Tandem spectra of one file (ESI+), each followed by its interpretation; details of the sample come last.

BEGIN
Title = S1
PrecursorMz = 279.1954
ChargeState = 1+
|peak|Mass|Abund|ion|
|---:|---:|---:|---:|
|1|95.0860|1000|C7H11+|
|2|279.1952|964|C17H27O3+ precursor|
|3|219.0571|901||
|4|261.1850|842|C17H25O2+|
|5|81.0705|796|C6H9+|
|6|109.1016|671|C8H13+|
|7|107.0859|659|C8H11+|
|8|121.1015|586||
|9|119.0858|496|C9H11+|
|10|135.1169|492|C10H15+|
|11|93.0704|491|C7H9+|
|12|233.1900|478|C16H25O+|
|13|133.1013|472||
|14|159.1169|433|C12H15+|
|15|123.0807|397||
|16|123.1172|374|C9H15+|
|17|149.0962|372||
|18|163.1119|369|C11H15O+|
|19|109.0652|356|C7H9O+|
|20|261.1486|354||
|21|145.1013|339|C11H13+|
|22|135.0806|321||
|23|251.2008|318|C16H27O2+|
|24|105.0704|313|C8H9+|
|25|149.1327|299|C11H17+|
|26|215.1794|292|C16H23+|
|27|177.1275|290|C12H17O+|
|28|147.1169|284|C11H15+|
|29|79.0548|283|C6H7+|
|30|131.0856|283|C10H11+|
|31|125.0600|280|C7H9O2+|
|32|173.1328|277|C13H17+|
|33|111.0444|269|C6H7O2+|
|34|161.1325|259|C12H17+|
|35|233.1541|252|C15H21O2+|
|36|83.0861|251|C6H11+|
END
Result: The ion is C17H27O3+. RT 582 s.

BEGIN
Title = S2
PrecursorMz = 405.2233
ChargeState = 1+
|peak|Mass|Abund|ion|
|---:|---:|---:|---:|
|1|107.0860|1000|C8H11+|
|2|125.0963|674|C8H13O+|
|3|81.0705|655|C6H9+|
|4|95.0860|586|C7H11+|
|5|109.1016|578|C8H13+|
|6|123.0807|439||
|7|93.0704|426|C7H9+|
|8|109.0652|381|C7H9O+|
|9|83.0498|366|C5H7O+|
|10|139.0755|352|C8H11O2+|
|11|95.0497|333|C6H7O+|
|12|97.0653|321|C6H9O+|
|13|135.0806|268||
|14|79.0549|264|C6H7+|
|15|108.0939|242||
|16|97.1017|238|C7H13+|
|17|135.1170|237|C10H15+|
|18|121.1015|217||
|19|111.0809|209|C7H11O+|
|20|153.0911|184|C9H13O2+|
|21|91.0548|165|C7H7+|
|22|137.0962|160||
|23|111.0445|148|C6H7O2+|
|24|405.2238|146|C21H34NaO6+ precursor|
|25|105.0703|137|C8H9+|
|26|124.0888|132||
|27|133.1014|126||
|28|123.1171|117|C9H15+|
|29|151.1118|116|C10H15O+|
|30|99.0809|112|C6H11O+|
|31|98.0733|112||
|32|99.0446|105|C5H7O2+|
|33|83.0862|97|C6H11+|
|34|119.0858|96|C9H11+|
|35|110.0731|95||
|36|113.0602|93|C6H9O2+|
END
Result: Best ion formula, uncertain: C21H34NaO6+. This ion alone may not settle the call. RT 583 s.

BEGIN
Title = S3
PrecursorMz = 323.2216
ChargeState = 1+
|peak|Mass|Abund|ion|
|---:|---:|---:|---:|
|1|137.0598|1000|C8H9O2+|
|2|305.2110|363|C19H29O3+|
|3|323.2211|150|C19H31O4+ precursor|
|4|111.0444|130|C6H7O2+|
|5|81.0705|125|C6H9+|
|6|259.2056|105|C18H27O+|
|7|95.0860|94|C7H11+|
|8|277.2161|94||
|9|109.1015|66|C8H13+|
|10|161.0961|65|C11H13O+|
|11|147.1168|63|C11H15+|
|12|231.2107|58||
|13|175.1118|55|C12H15O+|
|14|109.0651|55|C7H9O+|
|15|161.1324|54|C12H17+|
|16|125.0599|53|C7H9O2+|
|17|149.1325|52|C11H17+|
|18|121.1014|51||
|19|107.0859|50|C8H11+|
|20|241.1950|49||
|21|149.0961|44||
|22|163.1118|41|C11H15O+|
|23|93.0704|40|C7H9+|
|24|179.1067|40|C11H15O2+|
|25|133.1013|40||
|26|175.1480|38|C13H19+|
|27|119.0858|36|C9H11+|
|28|165.0910|35|C10H13O2+|
|29|163.1480|34|C12H19+|
|30|151.0754|34|C9H11O2+|
|31|135.1169|34|C10H15+|
|32|193.1224|34|C12H17O2+|
|33|159.1168|31|C12H15+|
|34|189.1273|30|C13H17O+|
|35|79.0548|29||
|36|177.1274|29|C12H17O+|
END
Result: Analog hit: 5-(1,2,4a,5-tetramethyl-7-oxo-3,4,8,8a-tetrahydro-2H-naphthalen-1-yl)-3-methylpentanoic acid | CC1=CC(=O)CC2C1(C)CCC(C)C2(C)CCC(C)CC(=O)O | [M+H]+ | delta +1.9793 | +O -CH2. So [M+H]+ of C19H30O4. Treat the relationship as a lead only. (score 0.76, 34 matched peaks). RT 585 s.

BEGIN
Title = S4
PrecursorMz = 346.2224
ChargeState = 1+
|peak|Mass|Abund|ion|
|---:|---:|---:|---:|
|1|189.1637|1000|C14H21+|
|2|207.1743|856|C14H23O+|
|3|95.0860|427|C7H11+|
|4|165.1637|388|C12H21+|
|5|123.0806|344||
|6|133.1012|340||
|7|109.1015|329|C8H13+|
|8|147.1168|319|C11H15+|
|9|141.0909|275|C8H13O2+|
|10|137.0961|274||
|11|81.0704|261|C6H9+|
|12|119.0857|214|C9H11+|
|13|151.1117|205|C10H15O+|
|14|97.1016|203|C7H13+|
|15|163.1480|189|C12H19+|
|16|149.1324|170|C11H17+|
|17|83.0861|163|C6H11+|
|18|107.0859|152|C8H11+|
|19|123.1169|150|C9H15+|
|20|87.0446|143|C4H7O2+|
|21|111.1171|128|C8H15+|
|22|121.1014|128||
|23|93.0703|125|C7H9+|
|24|155.1066|121|C9H15O2+|
|25|135.1168|120|C10H15+|
|26|161.1324|107|C12H17+|
|27|105.0702|104|C8H9+|
|28|225.1848|89|C14H25O2+|
|29|169.1223|75|C10H17O2+|
|30|329.1958|75|C17H29O6+|
|31|111.0807|73|C7H11O+|
|32|97.0652|67|C6H9O+|
|33|129.0911|59|C7H13O2+|
|34|115.0756|58|C6H11O2+|
|35|125.0962|54|C8H13O+|
|36|91.0546|47|C7H7+|
END
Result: The ion is C17H32NO6+. RT 586 s.

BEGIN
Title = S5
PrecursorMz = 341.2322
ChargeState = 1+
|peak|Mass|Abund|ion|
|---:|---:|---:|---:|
|1|149.0962|1000||
|2|137.0598|799||
|3|305.2116|694|C19H29O3+|
|4|121.0651|422|C8H9O+|
|5|95.0860|382|C7H11+|
|6|81.0705|329|C6H9+|
|7|109.1016|312|C8H13+|
|8|107.0860|243|C8H11+|
|9|121.1014|241||
|10|323.2242|214||
|11|93.0704|197|C7H9+|
|12|135.1169|169|C10H15+|
|13|133.1013|168||
|14|109.0652|167|C7H9O+|
|15|123.1170|165|C9H15+|
|16|111.0445|153||
|17|119.0858|150|C9H11+|
|18|123.0807|150||
|19|147.1171|136|C11H15+|
|20|259.2062|135|C18H27O+|
|21|277.2165|134||
|22|105.0704|132|C8H9+|
|23|149.1326|130|C11H17+|
|24|305.1739|123||
|25|91.0547|120|C7H7+|
|26|161.1326|120|C12H17+|
|27|161.0961|117|C11H13O+|
|28|145.1014|111|C11H13+|
|29|111.0808|111|C7H11O+|
|30|137.0959|109||
|31|147.0806|105|C10H11O+|
|32|97.0653|101|C6H9O+|
|33|159.1167|100|C12H15+|
|34|97.1016|98|C7H13+|
|35|95.0496|97|C6H7O+|
|36|135.0806|93||
END
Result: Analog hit: FA 18:2;O3 | [M+H-H2O]+ | delta +30.0106 | +CH2O. Ion formula C19H33O5+. Treat the relationship as a lead only. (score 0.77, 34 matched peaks). RT 587 s.

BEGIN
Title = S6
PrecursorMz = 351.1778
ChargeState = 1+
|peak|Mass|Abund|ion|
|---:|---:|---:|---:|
|1|351.1781|1000|C17H28NaO6+ precursor|
|2|307.1881|437|C16H28NaO4+|
|3|95.0860|181|C7H11+|
|4|247.1671|177|C14H24NaO2+|
|5|123.0807|154||
|6|109.1016|142|C8H13+|
|7|107.0859|124|C8H11+|
|8|81.0705|112|C6H9+|
|9|121.1014|96||
|10|135.1169|95|C10H15+|
|11|93.0704|94|C7H9+|
|12|133.1014|92||
|13|119.0857|92|C9H11+|
|14|333.2420|91||
|15|109.0652|89|C7H9O+|
|16|333.2059|83||
|17|105.0703|80|C8H9+|
|18|147.1171|80|C11H15+|
|19|127.0756|77|C7H11O2+|
|20|111.0808|75|C7H11O+|
|21|137.0962|72||
|22|161.1329|64|C12H17+|
|23|123.1170|63|C9H15+|
|24|315.2323|63||
|25|163.1117|61|C11H15O+|
|26|159.1172|59|C12H15+|
|27|145.1012|56|C11H13+|
|28|95.0496|55|C6H7O+|
|29|124.0841|55||
|30|265.1776|54|C14H26NaO3+|
|31|149.0961|54||
|32|83.0862|50|C6H11+|
|33|131.0857|50|C10H11+|
|34|85.0654|49|C5H9O+|
|35|99.0809|49|C6H11O+|
|36|135.0806|48||
END
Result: Ion C17H28NaO6+, likely [M+Na]+ of C17H28O6; structure open. RT 588 s.

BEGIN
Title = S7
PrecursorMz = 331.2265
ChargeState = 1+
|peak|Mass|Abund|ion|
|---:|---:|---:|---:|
|1|123.0807|1000||
|2|331.2257|405|C21H31O3+ precursor|
|3|296.2302|317||
|4|95.0860|311|C7H11+|
|5|109.1016|300|C8H13+|
|6|107.0860|272|C8H11+|
|7|81.0705|256|C6H9+|
|8|111.0809|232|C7H11O+|
|9|145.1013|225|C11H13+|
|10|121.1013|211||
|11|93.0704|206|C7H9+|
|12|163.1117|196|C11H15O+|
|13|159.1169|184|C12H15+|
|14|105.0703|171|C8H9+|
|15|133.1014|170||
|16|278.2198|170||
|17|147.1168|168|C11H15+|
|18|119.0859|167|C9H11+|
|19|313.1802|165||
|20|135.1169|158|C10H15+|
|21|313.2170|140|C21H29O2+|
|22|135.0806|138||
|23|161.1326|138|C12H17+|
|24|177.1276|130|C12H17O+|
|25|137.0962|127||
|26|149.0960|127||
|27|109.0652|116|C7H9O+|
|28|131.0855|114|C10H11+|
|29|127.0756|113|C7H11O2+|
|30|95.0497|112|C6H7O+|
|31|83.0862|111|C6H11+|
|32|173.1328|110|C13H17+|
|33|157.1012|109|C12H13+|
|34|161.0963|109|C11H13O+|
|35|123.1169|106|C9H15+|
|36|97.0653|106|C6H9O+|
END
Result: The ion is C21H31O3+. RT 593 s.

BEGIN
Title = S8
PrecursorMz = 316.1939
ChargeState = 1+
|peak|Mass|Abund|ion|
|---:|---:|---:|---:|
|1|134.0813|1000|C5H12NO3+|
|2|215.1100|501|C11H19O2S+|
|3|169.1046|471|C10H17S+|
|4|149.0598|466|C9H9O2+|
|5|150.0631|430||
|6|88.0762|422|C4H10NO+|
|7|106.0866|410|C4H12NO2+|
|8|267.1955|328|C16H27O3+|
|9|256.2634|320||
|10|232.1366|242|C11H22NO2S+|
|11|81.0705|221|C6H9+|
|12|95.0860|216|C7H11+|
|13|281.2111|212||
|14|121.1014|184||
|15|85.1018|174|C6H13+|
|16|109.1015|169|C8H13+|
|17|263.2006|158||
|18|93.0704|148|C7H9+|
|19|203.1794|148|C15H23+|
|20|135.1169|134|C10H15+|
|21|123.0807|134||
|22|116.0708|131|C5H10NO2+|
|23|111.0808|124|C7H11O+|
|24|235.2057|120|C16H27O+|
|25|186.1311|118|C10H20NS+|
|26|107.0858|113|C8H11+|
|27|97.0652|108|C6H9O+|
|28|105.0338|107|C7H5O+|
|29|249.1846|103|C16H25O2+|
|30|298.2170|102||
|31|161.1324|95|C12H17+|
|32|316.1979|92|C16H30NO3S+ precursor|
|33|133.1014|91||
|34|123.1169|88|C9H15+|
|35|105.0703|80|C8H9+|
|36|119.0858|78|C9H11+|
END
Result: Best ion formula, uncertain: C16H30NO3S+. RT 594 s.

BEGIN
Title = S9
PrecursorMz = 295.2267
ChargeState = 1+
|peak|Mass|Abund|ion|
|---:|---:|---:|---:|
|1|277.2160|1000|C18H29O2+|
|2|295.2265|788|C18H31O3+ precursor|
|3|95.0860|470|C7H11+|
|4|81.0705|425|C6H9+|
|5|107.0859|318|C8H11+|
|6|109.1015|314|C8H13+|
|7|121.1014|310||
|8|93.0704|287|C7H9+|
|9|109.0651|243|C7H9O+|
|10|179.1067|240|C11H15O2+|
|11|123.0807|235||
|12|123.1171|184|C9H15+|
|13|135.1169|182|C10H15+|
|14|133.1013|172||
|15|119.0858|166|C9H11+|
|16|95.0497|156|C6H7O+|
|17|79.0548|152|C6H7+|
|18|83.0861|151|C6H11+|
|19|147.1169|144|C11H15+|
|20|137.0962|140||
|21|105.0703|135|C8H9+|
|22|277.1807|129||
|23|85.0654|127|C5H9O+|
|24|97.0653|122|C6H9O+|
|25|111.0807|119|C7H11O+|
|26|149.1326|116|C11H17+|
|27|161.1326|111|C12H17+|
|28|99.0809|107|C6H11O+|
|29|91.0547|102|C7H7+|
|30|125.0963|98|C8H13O+|
|31|137.0597|95|C8H9O2+|
|32|259.2057|94|C18H27O+|
|33|175.1482|92|C13H19+|
|34|97.1016|91|C7H13+|
|35|149.0961|90||
|36|145.1014|89|C11H13+|
END
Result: The ion is C18H31O3+. RT 595 s.

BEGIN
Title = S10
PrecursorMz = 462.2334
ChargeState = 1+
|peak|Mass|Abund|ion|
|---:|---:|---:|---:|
|1|83.0497|1000|C5H7O+|
|2|155.0703|978|C8H11O3+|
|3|104.1074|464||
|4|169.0860|302|C9H13O3+|
|5|87.0446|189|C4H7O2+|
|6|101.0601|163|C5H9O2+|
|7|95.0860|149|C7H11+|
|8|109.1017|137|C8H13+|
|9|81.0705|114|C6H9+|
|10|259.1169|107||
|11|107.0858|106|C8H11+|
|12|132.1020|105||
|13|93.0704|93|C7H9+|
|14|173.0811|91|C8H13O4+|
|15|121.1014|84||
|16|255.1219|78||
|17|97.0653|77|C6H9O+|
|18|241.1068|75|C12H17O5+|
|19|240.1498|67||
|20|109.0652|67|C7H9O+|
|21|123.1169|66|C9H15+|
|22|105.0704|63|C8H9+|
|23|133.1014|63||
|24|135.1169|61|C10H15+|
|25|111.0809|60|C7H11O+|
|26|119.0857|59|C9H11+|
|27|95.0498|57|C6H7O+|
|28|445.2069|55|C21H33O10+|
|29|123.0807|54||
|30|85.0653|53|C5H9O+|
|31|83.0860|52|C6H11+|
|32|147.1170|50|C11H15+|
|33|345.1541|49|C16H25O8+|
|34|121.0650|48|C8H9O+|
|35|149.1325|48|C11H17+|
|36|79.0548|47|C6H7+|
END
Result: Best ion formula, uncertain: C21H36NO10+. RT 595 s.

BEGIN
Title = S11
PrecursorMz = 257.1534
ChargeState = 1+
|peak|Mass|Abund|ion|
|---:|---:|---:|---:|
|1|257.1534|1000|C17H21O2+ precursor|
|2|95.0860|208|C7H11+|
|3|81.0705|156|C6H9+|
|4|109.1016|150|C8H13+|
|5|97.1017|93|C7H13+|
|6|83.0862|88|C6H11+|
|7|123.1170|85|C9H15+|
|8|203.1797|82||
|9|147.1169|77|C11H15+|
|10|121.1014|76||
|11|227.1064|69|C15H15O2+|
|12|242.1300|60|C16H18O2+•|
|13|93.0704|57|C7H9+|
|14|107.0859|56|C8H11+|
|15|133.1013|53||
|16|119.0859|51|C9H11+|
|17|161.1325|48|C12H17+|
|18|135.1169|45|C10H15+|
|19|175.1478|44|C13H19+|
|20|221.1904|42||
|21|111.1172|42|C8H15+|
|22|137.1324|39|C10H17+|
|23|105.0704|36|C8H9+|
|24|91.0547|32|C7H7+|
|25|221.1541|32||
|26|239.1450|30||
|27|79.0548|30|C6H7+|
|28|137.0962|29||
|29|123.0807|28||
|30|111.0810|28|C7H11O+|
|31|109.0653|28|C7H9O+|
|32|85.0654|25|C5H9O+|
|33|161.0961|24|C11H13O+|
|34|145.1012|24|C11H13+|
|35|149.1329|23|C11H17+|
|36|239.2005|23||
END
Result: The ion is C17H21O2+. RT 595 s.

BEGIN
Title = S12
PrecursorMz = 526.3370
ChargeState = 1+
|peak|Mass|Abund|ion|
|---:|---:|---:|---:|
|1|101.0601|1000|C5H9O2+|
|2|99.0445|969|C5H7O2+|
|3|135.0807|901||
|4|107.0859|880|C8H11+|
|5|95.0497|864|C6H7O+|
|6|431.2425|863|C25H35O6+|
|7|95.0860|854|C7H11+|
|8|93.0704|779|C7H9+|
|9|81.0705|763|C6H9+|
|10|163.0755|697|C10H11O2+|
|11|413.2321|674|C25H33O5+|
|12|123.0806|635||
|13|109.1015|614|C8H13+|
|14|97.0653|612|C6H9O+|
|15|113.0600|566|C6H9O2+|
|16|121.0651|543|C8H9O+|
|17|121.1015|540||
|18|109.0652|531|C7H9O+|
|19|119.0858|529|C9H11+|
|20|111.0809|499|C7H11O+|
|21|181.0862|497|C10H13O3+|
|22|83.0498|493|C5H7O+|
|23|139.0754|449|C8H11O2+|
|24|491.2991|435||
|25|153.0911|430|C9H13O2+|
|26|105.0703|423|C8H9+|
|27|151.0755|418|C9H11O2+|
|28|199.0968|415|C10H15O4+|
|29|85.0654|410|C5H9O+|
|30|137.0962|403||
|31|147.1168|398|C11H15+|
|32|135.1169|397|C10H15+|
|33|133.1009|396||
|34|79.0548|396|C6H7+|
|35|395.2221|364|C25H31O4+|
|36|163.1119|355|C11H15O+|
END
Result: Ion C28H48NO8+, likely [M+NH4]+ of C28H44O8; structure open. RT 596 s.

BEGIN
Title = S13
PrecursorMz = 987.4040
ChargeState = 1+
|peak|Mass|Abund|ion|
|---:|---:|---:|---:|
|1|987.4044|1000|C44H68NaO23+ precursor|
|2|367.1363|350|C16H24NaO8+|
|3|281.0998|328|C12H18NaO6+|
|4|453.1729|271|C20H30NaO10+|
|5|539.2118|194||
|6|195.0624|172|C8H12NaO4+|
|7|625.2459|124|C28H42NaO14+|
|8|711.2818|110||
|9|471.1844|104|C20H32NaO11+|
|10|385.1487|100|C16H26NaO9+|
|11|557.2215|87|C24H38NaO13+|
|12|299.1100|70|C12H20NaO7+|
|13|643.2548|65||
|14|797.3230|59||
|15|883.3578|50|C40H60NaO20+|
|16|729.2960|41||
|17|213.0741|36|C8H14NaO5+|
|18|123.0812|30||
|19|121.1016|30||
|20|107.0862|30|C8H11+|
|21|815.3311|29|C36H56NaO19+|
|22|95.0498|27|C6H7O+|
|23|105.0706|25|C8H9+|
|24|135.0806|25||
|25|81.0706|25|C6H9+|
|26|151.0760|23|C9H11O2+|
|27|133.1019|23||
|28|901.3697|22||
|29|91.0551|22|C7H7+|
|30|145.1018|21|C11H13+|
|31|87.0448|21|C4H7O2+|
|32|95.0863|21|C7H11+|
|33|109.1016|18|C8H13+|
|34|137.0970|18||
|35|93.0707|17|C7H9+|
|36|119.0858|17|C9H11+|
END
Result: Ion C44H68NaO23+, likely [M+Na]+ of C44H68O23; structure open. Likely class: Carboxylic acids and derivatives. RT 598 s.
Possible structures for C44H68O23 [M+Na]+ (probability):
  CC(O)CC(=O)OC(C)CC(=O)OC(C)CC(=O)OC(C)CC(=O)OC(C)CC(=O)OC(C)CC(=O)OC(C)CC(=O)OC(C)CC(=O)OC(C)CC(=O)OC(C)CC(=O)OC(C)CC(=O)O (in silico) 20%
  something else 80%

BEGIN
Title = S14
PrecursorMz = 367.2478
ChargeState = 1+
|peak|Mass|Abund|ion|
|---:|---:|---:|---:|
|1|123.0807|1000||
|2|95.0860|329|C7H11+|
|3|109.1016|302|C8H13+|
|4|331.2269|298|C21H31O3+|
|5|367.2462|298|C21H35O5+ precursor|
|6|127.0755|281||
|7|81.0705|267|C6H9+|
|8|107.0859|242|C8H11+|
|9|121.1014|242||
|10|111.0807|206|C7H11O+|
|11|93.0703|189|C7H9+|
|12|291.1953|185|C18H27O3+|
|13|349.2377|179|C21H33O4+|
|14|109.0652|167|C7H9O+|
|15|133.1013|163||
|16|137.0961|162||
|17|105.0703|160|C8H9+|
|18|147.1168|159|C11H15+|
|19|145.1013|156|C11H13+|
|20|163.1117|153|C11H15O+|
|21|119.0857|151|C9H11+|
|22|159.1170|137|C12H15+|
|23|161.1324|136|C12H17+|
|24|207.1379|134|C13H19O2+|
|25|123.1168|133|C9H15+|
|26|219.1381|126|C14H19O2+|
|27|149.0961|125||
|28|131.0856|123|C10H11+|
|29|135.1169|121|C10H15+|
|30|85.0291|115||
|31|153.0912|114|C9H13O2+|
|32|99.0808|110||
|33|177.1274|104|C12H17O+|
|34|135.0806|100||
|35|155.1070|99||
|36|149.1324|99|C11H17+|
END
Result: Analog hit: FA 18:2;O3 | [M+H-H2O]+ | delta +56.0262 | +C3H4O. That gives C21H35O5+. The link is tentative. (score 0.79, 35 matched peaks). RT 598 s.

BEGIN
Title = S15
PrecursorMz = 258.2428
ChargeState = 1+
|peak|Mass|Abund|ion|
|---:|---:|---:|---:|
|1|76.0764|1000|C3H10NO+|
|2|240.2321|249|C15H30NO+|
|3|258.2437|210|C15H32NO2+ precursor|
|4|123.0807|127||
|5|95.0861|91|C7H11+|
|6|241.2162|73|C15H29O2+|
|7|109.1016|62|C8H13+|
|8|81.0705|49|C6H9+|
|9|85.1018|44|C6H13+|
|10|83.0861|36|C6H11+|
|11|97.1015|25|C7H13+|
|12|121.1015|24||
|13|240.2677|24||
|14|123.1170|22|C9H15+|
END
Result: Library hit: Lauric isopropanolamide; C15H31NO2; [M+H]+; CCCCCCCCCCCC(=O)NCC(C)O. Branching and double-bond position are not determined by this spectrum. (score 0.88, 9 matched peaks). RT 599 s.

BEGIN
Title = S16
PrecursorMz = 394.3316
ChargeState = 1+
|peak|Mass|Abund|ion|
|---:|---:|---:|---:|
|1|394.3320|1000|C24H44NO3+ precursor|
|2|174.1491|287|C9H20NO2+|
|3|98.0970|193|C6H12N+|
|4|376.3218|192|C24H42NO2+|
|5|156.1385|141|C9H18NO+|
|6|116.1073|88|C6H14NO+|
|7|126.0222|74||
|8|81.0706|49|C6H9+|
|9|95.0860|38|C7H11+|
|10|109.1015|34|C8H13+|
|11|107.0858|32|C8H11+|
|12|121.1015|28||
|13|123.0808|25||
|14|88.0764|25|C4H10NO+|
|15|227.2003|23|C14H27O2+|
|16|135.0807|23||
|17|93.0705|22|C7H9+|
|18|109.0652|22|C7H9O+|
|19|261.2219|21|C18H29O+|
|20|114.0917|20|C6H12NO+|
|21|133.1015|20||
|22|149.0964|20||
|23|79.0549|19|C6H7+|
|24|119.0859|18|C9H11+|
|25|112.1124|18|C7H14N+|
|26|147.1172|18|C11H15+|
|27|83.0861|17|C6H11+|
|28|135.1172|17|C10H15+|
|29|85.0655|17|C5H9O+|
|30|97.0653|16|C6H9O+|
|31|123.1172|16|C9H15+|
|32|96.0814|15|C6H10N+|
|33|134.1178|15|C6H16NO2+|
|34|95.0499|15|C6H7O+|
|35|100.1125|15|C6H14N+|
|36|99.0445|15|C5H7O2+|
END
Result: Ion C24H44NO3+, likely [M+H]+ of C24H43NO3; structure open. RT 599 s.

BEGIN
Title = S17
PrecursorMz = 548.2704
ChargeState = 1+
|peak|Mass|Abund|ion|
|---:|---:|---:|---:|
|1|155.0703|1000|C8H11O3+|
|2|83.0498|698|C5H7O+|
|3|169.0860|243|C9H13O3+|
|4|87.0447|140|C4H7O2+|
|5|101.0602|112|C5H9O2+|
|6|95.0861|89|C7H11+|
|7|173.0811|83|C8H13O4+|
|8|259.1175|80|C12H19O6+|
|9|81.0705|79|C6H9+|
|10|109.1016|79|C8H13+|
|11|241.1062|78||
|12|107.0860|73|C8H11+|
|13|255.1225|68|C13H19O5+|
|14|93.0705|62|C7H9+|
|15|123.0806|49||
|16|121.1016|48||
|17|97.0654|46|C6H9O+|
|18|109.0654|46|C7H9O+|
|19|133.1013|45||
|20|111.0810|44|C7H11O+|
|21|99.0445|43|C5H7O2+|
|22|137.0963|42||
|23|95.0497|42|C6H7O+|
|24|139.0755|41|C8H11O2+|
|25|345.1546|40|C16H25O8+|
|26|135.1169|40|C10H15+|
|27|119.0857|40|C9H11+|
|28|105.0703|40||
|29|123.1170|39||
|30|149.0963|39||
|31|125.0965|38||
|32|85.0655|37||
|33|151.0753|34||
|34|163.1123|33||
|35|273.1315|33||
|36|111.0444|32||
END
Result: Ion C25H42NO12+, likely [M+NH4]+ of C25H38O12; structure open. RT 602 s.

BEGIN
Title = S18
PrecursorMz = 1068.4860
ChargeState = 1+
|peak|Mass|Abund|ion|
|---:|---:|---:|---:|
|1|155.0703|1000|C8H11O3+|
|2|259.1175|130|C12H19O6+|
|3|241.1069|130|C12H17O5+|
|4|345.1544|120|C16H25O8+|
|5|87.0446|119|C4H7O2+|
|6|173.0811|72|C8H13O4+|
|7|431.1904|54||
|8|327.1438|41|C16H23O7+|
|9|517.2283|28||
|10|191.0911|20||
END
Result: Ion C48H78NO25+, likely [M+NH4]+ of C48H74O25; structure open. Likely class: Carboxylic acids and derivatives. RT 604 s.
Possible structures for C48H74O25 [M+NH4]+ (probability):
  CC(O)CC(=O)OC(C)CC(=O)OC(C)CC(=O)OC(C)CC(=O)OC(C)CC(=O)OC(C)CC(=O)OC(C)CC(=O)OC(C)CC(=O)OC(C)CC(=O)OC(C)CC(=O)OC(C)CC(=O)OC(C)CC(=O)O (in silico) 21%
  something else 79%

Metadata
Study organism: Lingulodinium
MS platform: Q Exactive
Method: positive mode
Setting: coastal pier, red tide bloom
Material: sea spray aerosol (PPL extracted)
Project: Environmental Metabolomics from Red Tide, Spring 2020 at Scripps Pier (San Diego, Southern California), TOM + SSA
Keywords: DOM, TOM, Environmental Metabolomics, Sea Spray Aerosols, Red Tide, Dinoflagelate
